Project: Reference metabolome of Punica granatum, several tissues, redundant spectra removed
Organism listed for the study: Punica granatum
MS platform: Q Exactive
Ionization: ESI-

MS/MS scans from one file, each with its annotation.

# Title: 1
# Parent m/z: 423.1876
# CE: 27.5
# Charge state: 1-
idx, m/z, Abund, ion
1, 59.0139, 999, C2H3O2-
2, 60.0170, 12, 
3, 71.0139, 13, 
4, 100.1395, 10, 
5, 109.0299, 62, C6H5O2-
6, 113.0241, 10, 
7, 122.0372, 30, 
8, 125.0244, 17, 
9, 153.0194, 74, C7H5O4-
10, 161.0461, 11, 
11, 297.0614, 33, 
12, 303.1435, 58, 
END
Precursor ion composition C18H31O11-; no structure assigned.

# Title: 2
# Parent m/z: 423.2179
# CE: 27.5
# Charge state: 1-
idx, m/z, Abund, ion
1, 59.0137, 34, C2H3O2-
2, 83.0140, 30, C4H3O2-
3, 93.0345, 58, C6H5O-
4, 96.9601, 25, 
5, 119.0504, 65, C8H7O-
6, 163.0402, 75, C9H7O3-
7, 166.0273, 146, C8H6O4-•
8, 179.0350, 35, C9H7O4-
9, 180.0428, 62, 
10, 189.0191, 66, 
11, 191.0351, 182, C10H7O4-
12, 193.0513, 77, C10H9O4-
13, 205.0505, 644, C11H9O4-
14, 206.0536, 35, 
15, 217.0508, 59, C12H9O4-
16, 233.0818, 51, C13H13O4-
17, 234.0904, 33, 
18, 247.0981, 30, C14H15O4-
19, 248.1053, 30, 
20, 286.0844, 58, 
21, 299.0934, 89, C17H15O5-
22, 299.9909, 27, 
23, 311.0927, 396, C18H15O5-
24, 312.0973, 30, 
25, 317.1754, 43, C19H25O4-
26, 339.1244, 38, C20H19O5- loss of C6H12
27, 354.1465, 74, 
28, 423.2178, 999, precursor
END
C26H31O5-; most likely C26H32O5 as [M-H]-. No structure assigned. Estimated probability 1.00.

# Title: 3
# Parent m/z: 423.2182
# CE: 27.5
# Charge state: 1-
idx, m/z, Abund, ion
1, 59.0137, 48, C2H3O2-
2, 85.0295, 28, C4H5O2-
3, 138.0316, 25, 
4, 149.0611, 19, C9H9O2-
5, 151.0033, 24, 
6, 151.0400, 61, C8H7O3-
7, 152.0475, 50, C8H8O3-•
8, 166.0275, 28, 
9, 167.0354, 208, C8H7O4-
10, 173.0609, 59, C11H9O2-
11, 177.0193, 26, C9H5O4-
12, 179.0350, 100, C9H7O4-
13, 180.0430, 443, C9H8O4-•
14, 181.0465, 37, 
15, 212.0706, 20, 
16, 221.0813, 67, 
17, 245.0819, 47, C14H13O4-
18, 249.1496, 55, C15H21O3-
19, 257.0818, 144, C15H13O4-
20, 283.0975, 215, C17H15O4-
21, 284.1053, 216, C17H16O4-•
22, 285.0763, 44, 
23, 285.1086, 20, 
24, 309.1509, 35, C20H21O3-
25, 311.1290, 123, C19H19O4-
26, 327.1609, 137, C20H23O4- loss of C6H8O
27, 353.1391, 21, C21H21O5- loss of C5H10
28, 423.2180, 999, precursor
END
C26H31O5-; most likely C26H32O5 as [M-H]-. No structure assigned. Estimated probability 0.81.

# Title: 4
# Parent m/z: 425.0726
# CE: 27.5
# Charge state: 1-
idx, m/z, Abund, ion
1, 59.0138, 24, 
2, 69.0346, 17, 
3, 71.0139, 10, 
4, 97.0297, 20, 
5, 108.0221, 11, 
6, 111.0090, 24, 
7, 125.0246, 623, C6H5O3-
8, 126.0281, 23, 
9, 137.9961, 10, 
10, 153.0196, 97, C7H5O4-
11, 168.0432, 43, 
12, 169.0145, 999, C7H5O5-
13, 170.0180, 38, 
14, 300.9988, 14, 
END
C18H17O12-; most likely C18H18O12 as [M-H]-. No structure assigned. Estimated probability 0.96.
Ranked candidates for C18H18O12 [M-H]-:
  O=C(OCC1OC(Oc2coccc2=O)C(O)C(O)C1O)c1cc(O)c(O)c(O)c1, p=0.22
  O=C(OCC1OC(Oc2ccc(=O)oc2)C(O)C(O)C1O)c1cc(O)c(O)c(O)c1, p=0.15
  not listed, p=0.63

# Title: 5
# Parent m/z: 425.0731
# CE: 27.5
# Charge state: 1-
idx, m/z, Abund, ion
1, 59.0138, 138, C2H3O2-
2, 67.0190, 226, C4H3O-
3, 69.0347, 21, 
4, 71.0139, 91, C3H3O2-
5, 79.0190, 34, C5H3O-
6, 95.0139, 38, C5H3O2-
7, 97.0295, 46, C5H5O2-
8, 101.0243, 33, C4H5O3-
9, 107.0140, 129, 
10, 109.0294, 24, 
11, 111.0089, 486, C5H3O3-
12, 113.0245, 40, C5H5O3-
13, 123.0089, 389, 
14, 125.0246, 597, C6H5O3-
15, 139.0036, 97, 
16, 140.0116, 26, 
17, 141.0190, 56, C6H5O4-
18, 151.0038, 294, 
19, 153.0193, 47, C7H5O4-
20, 168.0067, 47, 
21, 169.0144, 723, C7H5O5-
22, 170.0175, 22, 
23, 193.0145, 34, C9H5O5-
24, 211.0247, 127, C9H7O6-
25, 253.0352, 34, C11H9O7-
26, 300.9997, 48, 
27, 313.0567, 157, C13H13O9-
28, 425.0727, 999, precursor
END
C18H17O12-; most likely C18H18O12 as [M-H]-. No structure assigned. Estimated probability 0.97.
Ranked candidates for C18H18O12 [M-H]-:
  O=C(OCC1OC(Oc2coccc2=O)C(O)C(O)C1O)c1cc(O)c(O)c(O)c1, p=0.22
  O=C(OCC1OC(Oc2ccc(=O)oc2)C(O)C(O)C1O)c1cc(O)c(O)c(O)c1, p=0.15
  not listed, p=0.63

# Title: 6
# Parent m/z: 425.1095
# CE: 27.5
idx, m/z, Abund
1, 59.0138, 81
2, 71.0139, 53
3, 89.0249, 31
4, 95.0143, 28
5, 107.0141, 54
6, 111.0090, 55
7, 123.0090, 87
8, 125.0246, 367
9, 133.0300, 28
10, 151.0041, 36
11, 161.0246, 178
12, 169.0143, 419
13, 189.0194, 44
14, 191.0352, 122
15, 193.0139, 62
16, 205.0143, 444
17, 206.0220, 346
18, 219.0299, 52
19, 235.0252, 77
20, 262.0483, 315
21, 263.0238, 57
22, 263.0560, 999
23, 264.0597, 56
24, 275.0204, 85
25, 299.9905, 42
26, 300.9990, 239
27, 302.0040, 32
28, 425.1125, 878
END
Unassigned.

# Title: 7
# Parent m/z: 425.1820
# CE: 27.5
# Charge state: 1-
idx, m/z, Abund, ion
1, 55.0188, 12, 
2, 57.0345, 14, 
3, 59.0139, 100, C2H3O2-
4, 61.9882, 17, 
5, 71.0139, 107, C3H3O2-
6, 73.0295, 49, C3H5O2-
7, 83.0140, 32, C4H3O2-
8, 85.0296, 69, C4H5O2-
9, 87.0089, 13, 
10, 89.0245, 16, 
11, 93.0347, 318, C6H5O-
12, 94.0381, 11, 
13, 95.0140, 28, 
14, 97.0298, 8, 
15, 99.0088, 17, 
16, 101.0246, 104, C4H5O3-
17, 108.0220, 16, 
18, 113.0245, 45, C5H5O3-
19, 121.0298, 21, 
20, 136.0167, 34, 
21, 137.0245, 754, C7H5O3-
22, 138.0273, 30, 
23, 143.1077, 15, 
24, 221.0453, 12, 
25, 281.0667, 11, 
26, 299.9895, 14, 
27, 300.9964, 9, 
28, 425.1819, 999, precursor
END
C21H29O9-; most likely C21H30O9 as [M-H]-. No structure assigned. Estimated probability 0.99.

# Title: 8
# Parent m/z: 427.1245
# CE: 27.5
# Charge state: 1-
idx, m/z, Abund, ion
1, 59.0139, 185, C2H3O2-
2, 71.0139, 104, C3H3O2-
3, 79.0190, 28, C5H3O-
4, 85.0295, 26, C4H5O2-
5, 89.0247, 31, C3H5O3-
6, 95.0138, 40, C5H3O2-
7, 95.0503, 71, 
8, 101.0244, 42, C4H5O3-
9, 107.0140, 103, 
10, 109.0658, 24, 
11, 113.0246, 30, C5H5O3-
12, 113.0609, 83, C6H9O2-
13, 123.0090, 338, 
14, 125.0246, 356, C6H5O3-
15, 127.0766, 146, C7H11O2-
16, 137.0609, 93, 
17, 139.0039, 102, 
18, 141.0193, 46, C6H5O4-
19, 151.0038, 247, 
20, 155.0716, 40, C8H11O3-
21, 167.0343, 23, C8H7O4-
22, 168.0065, 36, 
23, 169.0144, 632, C7H5O5-
24, 211.0250, 108, C9H7O6-
25, 253.0349, 23, C11H9O7-
26, 313.0563, 51, C13H13O9-
27, 391.1969, 69, 
28, 427.1234, 999, precursor
END
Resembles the [M-H]- spectrum of Eucalmaidin B (CC(C)(O)C1CC=C(C(=O)OCC2OC(Oc3c(O)cc(C(=O)O)cc3O)C(O)C(O)C2O)CC1, m/z 497.1664); the precursor differs by -C4H6O. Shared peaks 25, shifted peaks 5. Ion C19H23O11-, neutral C19H24O11. The formula is firmer than the structure.

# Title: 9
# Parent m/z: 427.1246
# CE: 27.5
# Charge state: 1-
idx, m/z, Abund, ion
1, 59.0139, 161, C2H3O2-
2, 71.0138, 96, C3H3O2-
3, 79.0189, 21, C5H3O-
4, 85.0295, 24, C4H5O2-
5, 95.0140, 44, C5H3O2-
6, 95.0505, 76, 
7, 101.0245, 42, C4H5O3-
8, 107.0140, 93, 
9, 111.0089, 22, 
10, 113.0243, 25, C5H5O3-
11, 113.0610, 72, C6H9O2-
12, 123.0090, 320, 
13, 125.0246, 349, C6H5O3-
14, 127.0767, 116, C7H11O2-
15, 137.0612, 94, 
16, 139.0040, 88, 
17, 140.0112, 24, 
18, 141.0193, 31, C6H5O4-
19, 151.0039, 277, 
20, 155.0715, 53, C8H11O3-
21, 168.0061, 26, 
22, 169.0145, 619, C7H5O5-
23, 170.0179, 24, 
24, 193.0135, 24, 
25, 211.0250, 122, C9H7O6-
26, 313.0566, 66, C13H13O9-
27, 391.1975, 58, 
28, 427.1236, 999, precursor
END
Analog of Eucalmaidin B (CC(C)(O)C1CC=C(C(=O)OCC2OC(Oc3c(O)cc(C(=O)O)cc3O)C(O)C(O)C2O)CC1); mass difference -70.0419, -C4H6O. 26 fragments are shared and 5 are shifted. So [M-H]- of C19H24O11. The formula is firmer than the structure.

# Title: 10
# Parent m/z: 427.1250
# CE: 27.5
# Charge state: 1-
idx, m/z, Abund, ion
1, 59.0139, 238, C2H3O2-
2, 69.0347, 15, 
3, 71.0138, 31, 
4, 85.0296, 12, 
5, 89.0245, 41, C3H5O3-
6, 97.0297, 20, 
7, 101.0247, 22, 
8, 113.0242, 18, 
9, 119.0351, 11, 
10, 121.0298, 58, C7H5O2-
11, 123.0090, 13, 
12, 124.0167, 10, 
13, 125.0246, 569, C6H5O3-
14, 126.0282, 17, 
15, 135.0454, 39, 
16, 139.0038, 44, 
17, 153.0194, 47, C7H5O4-
18, 154.0273, 46, 
19, 161.0460, 11, 
20, 168.0429, 12, 
21, 169.0144, 999, C7H5O5-
22, 169.0507, 76, C8H9O4-
23, 170.0178, 37, 
24, 205.1227, 22, 
25, 265.1447, 27, 
END
C19H23O11-; most likely C19H24O11 as [M-H]-. No structure assigned. Estimated probability 0.96.

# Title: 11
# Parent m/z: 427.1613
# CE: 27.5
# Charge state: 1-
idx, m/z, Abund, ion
1, 59.0139, 999, C2H3O2-
2, 61.9884, 16, 
3, 71.0140, 21, 
4, 73.0294, 10, 
5, 93.0346, 34, 
6, 101.0247, 20, 
7, 121.0297, 405, C7H5O2-
8, 122.0330, 15, 
9, 124.0167, 10, 
10, 125.0244, 28, 
11, 137.0247, 80, C7H5O3-
12, 168.0067, 22, 
13, 169.0142, 11, 
14, 221.1541, 10, 
15, 265.1436, 28, 
END
Ion formula C20H27O10-; adduct and structure open. Estimated probability 0.99.

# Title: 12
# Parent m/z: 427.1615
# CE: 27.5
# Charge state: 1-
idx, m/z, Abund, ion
1, 59.0139, 999, C2H3O2-
2, 60.0172, 12, 
3, 61.9884, 22, 
4, 71.0139, 31, 
5, 73.0297, 11, 
6, 85.0296, 13, 
7, 89.0246, 10, 
8, 93.0346, 36, 
9, 99.0455, 12, 
10, 101.0247, 20, 
11, 113.0248, 14, 
12, 121.0297, 434, C7H5O2-
13, 122.0331, 14, 
14, 125.0246, 26, 
15, 137.0247, 89, C7H5O3-
16, 168.0068, 16, 
17, 169.0145, 19, 
18, 203.1449, 11, 
19, 205.1239, 11, 
20, 221.1544, 22, 
21, 265.1448, 73, C15H21O4-
END
Ion formula C20H27O10-; adduct and structure open. Estimated probability 0.99.

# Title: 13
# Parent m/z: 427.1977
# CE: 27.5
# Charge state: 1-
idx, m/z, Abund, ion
1, 58.0060, 13, 
2, 59.0138, 999, C2H3O2-
3, 60.0172, 11, 
4, 61.9883, 15, 
5, 71.0139, 260, C3H3O2-
6, 72.9931, 17, 
7, 84.0212, 10, 
8, 85.0296, 37, 
9, 87.0089, 14, 
10, 89.0246, 389, C3H5O3-
11, 94.0296, 10, 
12, 95.0140, 23, 
13, 101.0245, 98, C4H5O3-
14, 113.0246, 98, C5H5O3-
15, 119.0351, 149, C4H7O4-
16, 125.0246, 23, 
17, 131.0349, 13, 
18, 143.0350, 37, 
19, 147.0452, 43, C9H7O2-
20, 149.0456, 20, 
21, 161.0465, 44, C6H9O5-
22, 169.0145, 32, 
23, 171.0819, 13, 
24, 179.0565, 95, C6H11O6-
25, 187.1129, 183, C13H15O-
26, 188.1159, 16, 
27, 205.1239, 14, 
28, 229.1453, 12, 
END
Ion formula C21H31O9-; adduct and structure open. Estimated probability 0.99.

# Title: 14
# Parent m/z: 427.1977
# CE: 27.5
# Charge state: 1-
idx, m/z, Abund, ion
1, 55.0188, 14, 
2, 59.0138, 450, C2H3O2-
3, 61.9882, 17, 
4, 71.0139, 111, C3H3O2-
5, 72.9932, 10, 
6, 73.0294, 44, C3H5O2-
7, 83.0140, 42, C4H3O2-
8, 85.0296, 66, C4H5O2-
9, 87.0089, 11, 
10, 93.0346, 301, C6H5O-
11, 94.0384, 9, 
12, 95.0139, 28, 
13, 99.0092, 13, 
14, 101.0245, 100, C4H5O3-
15, 113.0246, 45, C5H5O3-
16, 121.0296, 160, C7H5O2-
17, 123.0087, 9, 
18, 136.0167, 50, 
19, 137.0246, 714, C7H5O3-
20, 138.0277, 26, 
21, 159.0299, 8, 
22, 161.0459, 10, 
23, 169.0144, 20, 
24, 205.1234, 32, C13H17O2-
25, 256.1365, 8, 
26, 314.0864, 8, 
27, 403.3899, 9, 
28, 427.1976, 999, precursor
END
C21H31O9-; most likely C21H32O9 as [M-H]-. No structure assigned. Estimated probability 0.84.

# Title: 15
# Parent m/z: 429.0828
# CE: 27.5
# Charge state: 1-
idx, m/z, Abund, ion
1, 59.0139, 305, C2H3O2-
2, 70.0822, 24, 
3, 71.0138, 46, C3H3O2-
4, 89.0246, 46, C3H5O3-
5, 101.0244, 33, C4H5O3-
6, 119.0349, 22, C4H7O4-
7, 223.1702, 37, 
8, 267.1609, 53, 
9, 269.0095, 38, 
10, 283.9961, 21, 
11, 285.0410, 33, C15H9O6-
12, 297.0041, 38, 
13, 297.0402, 23, C16H9O6-
14, 298.0120, 38, 
15, 311.0203, 67, 
16, 312.0267, 32, 
17, 323.9920, 50, 
18, 324.9986, 40, 
19, 325.0357, 141, C17H9O7-
20, 326.0395, 21, 
21, 327.0148, 21, 
22, 327.0524, 27, C17H11O7-
23, 353.0301, 199, 
24, 353.0681, 23, C19H13O7- loss of C2H4O3
25, 354.0350, 23, 
26, 397.0566, 307, C20H13O9- loss of CH4O
27, 398.0600, 37, 
28, 429.0828, 999, precursor
END
C21H17O10-; most likely C21H18O10 as [M-H]-. No structure assigned. Estimated probability 0.97.

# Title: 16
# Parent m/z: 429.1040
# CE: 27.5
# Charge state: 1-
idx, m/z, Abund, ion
1, 59.0138, 105, C2H3O2-
2, 69.9768, 26, 
3, 71.0139, 49, C3H3O2-
4, 89.0245, 28, 
5, 93.0347, 72, C6H5O-
6, 101.0243, 28, 
7, 107.0140, 44, 
8, 111.0089, 29, 
9, 123.0089, 62, 
10, 124.0165, 27, 
11, 125.0246, 285, C6H5O3-
12, 137.0244, 67, C7H5O3-
13, 138.0327, 44, 
14, 139.0037, 44, 
15, 140.0117, 38, 
16, 151.0035, 30, 
17, 168.0066, 138, C7H4O5-•
18, 169.0145, 405, C7H5O5-
19, 179.0716, 99, C10H11O3-
20, 211.0250, 578, C9H7O6-
21, 212.0279, 24, 
22, 223.0621, 31, 
23, 241.0357, 23, 
24, 267.0517, 76, C12H11O7-
25, 271.0461, 999, C11H11O8-
26, 272.0489, 65, 
27, 331.0670, 107, C13H15O10- loss of C5H6O2
28, 429.1038, 327, precursor
END
C18H21O12-; most likely C18H22O12 as [M-H]-. No structure assigned. Estimated probability 0.98.

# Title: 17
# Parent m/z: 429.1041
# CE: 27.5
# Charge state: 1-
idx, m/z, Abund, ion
1, 59.0145, 26, 
2, 71.0146, 15, 
3, 89.0252, 10, 
4, 109.0303, 11, 
5, 123.0090, 22, 
6, 123.0458, 12, 
7, 124.0169, 18, 
8, 125.0247, 46, C6H5O3-
9, 137.0243, 25, 
10, 138.0324, 304, C7H6O3-•
11, 139.0041, 11, 
12, 145.0301, 15, 
13, 150.0327, 21, 
14, 151.0037, 19, 
15, 151.0407, 22, 
16, 151.0767, 28, 
17, 164.0478, 24, 
18, 168.0070, 16, 
19, 169.0144, 62, C7H5O5-
20, 179.0715, 655, C10H11O3-
21, 180.0750, 39, 
22, 203.0352, 13, 
23, 205.0508, 34, 
24, 211.0250, 11, 
25, 223.0615, 117, C11H11O5-
26, 249.0406, 40, C12H9O6-
27, 267.0512, 999, C12H11O7-
28, 268.0544, 70, 
END
Best ion formula, uncertain: C18H21O12-. Estimated probability 0.67.

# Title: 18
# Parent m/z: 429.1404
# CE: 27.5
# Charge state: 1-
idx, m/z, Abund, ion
1, 59.0139, 490, C2H3O2-
2, 67.0189, 19, 
3, 71.0139, 122, C3H3O2-
4, 73.0294, 20, 
5, 79.0190, 20, 
6, 83.0138, 20, 
7, 85.0295, 20, 
8, 89.0245, 55, C3H5O3-
9, 95.0138, 24, C5H3O2-
10, 97.0296, 55, C5H5O2-
11, 101.0245, 53, C4H5O3-
12, 107.0139, 77, 
13, 113.0245, 39, C5H5O3-
14, 115.0766, 200, C6H11O2-
15, 123.0090, 281, 
16, 125.0246, 300, C6H5O3-
17, 129.0923, 320, C7H13O2-
18, 137.0241, 20, 
19, 139.0037, 78, 
20, 141.0196, 76, C6H5O4-
21, 151.0037, 197, 
22, 168.0066, 39, 
23, 169.0144, 518, C7H5O5-
24, 175.9677, 119, 
25, 211.0250, 93, C9H7O6-
26, 231.9938, 142, 
27, 313.0568, 45, C13H13O9-
28, 429.1400, 999, precursor
END
C19H25O11-; most likely C19H26O11 as [M-H]-. No structure assigned. Estimated probability 0.99.

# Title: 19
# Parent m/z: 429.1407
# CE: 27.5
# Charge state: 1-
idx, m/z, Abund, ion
1, 59.0139, 471, C2H3O2-
2, 69.0345, 23, C4H5O-
3, 71.0139, 132, C3H3O2-
4, 73.0294, 20, 
5, 79.0188, 32, C5H3O-
6, 85.0296, 32, C4H5O2-
7, 89.0244, 47, C3H5O3-
8, 95.0140, 41, C5H3O2-
9, 97.0296, 48, C5H5O2-
10, 101.0246, 41, C4H5O3-
11, 107.0139, 67, 
12, 113.0244, 41, C5H5O3-
13, 115.0766, 191, C6H11O2-
14, 123.0090, 293, 
15, 125.0246, 330, C6H5O3-
16, 129.0924, 297, C7H13O2-
17, 139.0040, 82, 
18, 141.0198, 60, C6H5O4-
19, 151.0039, 190, 
20, 157.0869, 25, C8H13O3-
21, 168.0066, 26, 
22, 169.0145, 505, C7H5O5-
23, 170.0177, 23, 
24, 175.9677, 121, 
25, 211.0251, 92, C9H7O6-
26, 231.9939, 162, 
27, 313.0570, 59, C13H13O9-
28, 429.1403, 999, precursor
END
C19H25O11-; most likely C19H26O11 as [M-H]-. No structure assigned. Estimated probability 0.99.

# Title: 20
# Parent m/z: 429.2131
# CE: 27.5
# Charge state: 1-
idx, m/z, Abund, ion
1, 59.0139, 999, C2H3O2-
2, 60.0173, 13, 
3, 61.9883, 14, 
4, 71.0139, 75, C3H3O2-
5, 73.0297, 14, 
6, 85.0297, 16, 
7, 89.0245, 81, C3H5O3-
8, 95.0139, 10, 
9, 96.9607, 10, 
10, 99.0089, 12, 
11, 101.0244, 49, C4H5O3-
12, 109.0297, 11, 
13, 113.0246, 36, 
14, 119.0355, 25, 
15, 123.0094, 14, 
16, 125.0247, 60, C6H5O3-
17, 161.0454, 28, 
18, 163.1133, 12, 
19, 165.0201, 11, 
20, 169.0143, 55, C7H5O5-
21, 170.0177, 10, 
22, 179.0567, 26, 
23, 207.1398, 15, 
24, 209.0103, 14, 
25, 219.1403, 11, 
26, 300.9988, 32, 
27, 302.0026, 16, 
28, 429.2193, 30, 
END
C21H33O9-; most likely C21H34O9 as [M-H]-. No structure assigned. Estimated probability 0.72.

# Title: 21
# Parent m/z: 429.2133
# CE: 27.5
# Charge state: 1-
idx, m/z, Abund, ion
1, 59.0139, 999, C2H3O2-
2, 71.0139, 186, C3H3O2-
3, 85.0297, 26, 
4, 87.0088, 15, 
5, 89.0245, 252, C3H5O3-
6, 96.9605, 10, 
7, 101.0245, 86, C4H5O3-
8, 113.0246, 74, C5H5O3-
9, 119.0351, 95, C4H7O4-
10, 131.0354, 12, 
11, 143.0352, 21, 
12, 161.0457, 20, 
13, 179.0564, 51, C6H11O6-
END
C21H33O9-; most likely C21H34O9 as [M-H]-. No structure assigned. Estimated probability 0.74.

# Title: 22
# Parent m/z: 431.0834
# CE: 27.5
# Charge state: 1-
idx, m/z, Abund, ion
1, 59.0139, 999, C2H3O2-
2, 60.9932, 118, CHO3-
3, 71.0139, 170, C3H3O2-
4, 85.0296, 56, C4H5O2-
5, 88.9882, 735, C2HO4-
6, 89.0245, 52, C3H5O3-
7, 95.0141, 49, C5H3O2-
8, 101.0244, 99, C4H5O3-
9, 107.0141, 90, 
10, 111.0088, 52, C5H3O3-
11, 113.0246, 62, C5H5O3-
12, 123.0090, 256, 
13, 125.0246, 341, C6H5O3-
14, 133.0293, 38, 
15, 139.0038, 84, 
16, 140.0116, 53, 
17, 141.0194, 43, C6H5O4-
18, 151.0038, 145, 
19, 161.0247, 176, C9H5O3-
20, 168.0064, 67, 
21, 169.0144, 518, C7H5O5-
22, 179.0354, 80, C9H7O4-
23, 194.0586, 68, 
24, 209.0824, 136, C11H13O4-
25, 211.0255, 124, C9H7O6-
26, 271.0463, 216, C11H11O8-
27, 331.0675, 40, 
28, 341.0875, 61, C15H17O9- loss of C2H2O4
END
C17H19O13-; most likely C17H20O13 as [M-H]-. No structure assigned. Estimated probability 0.76.
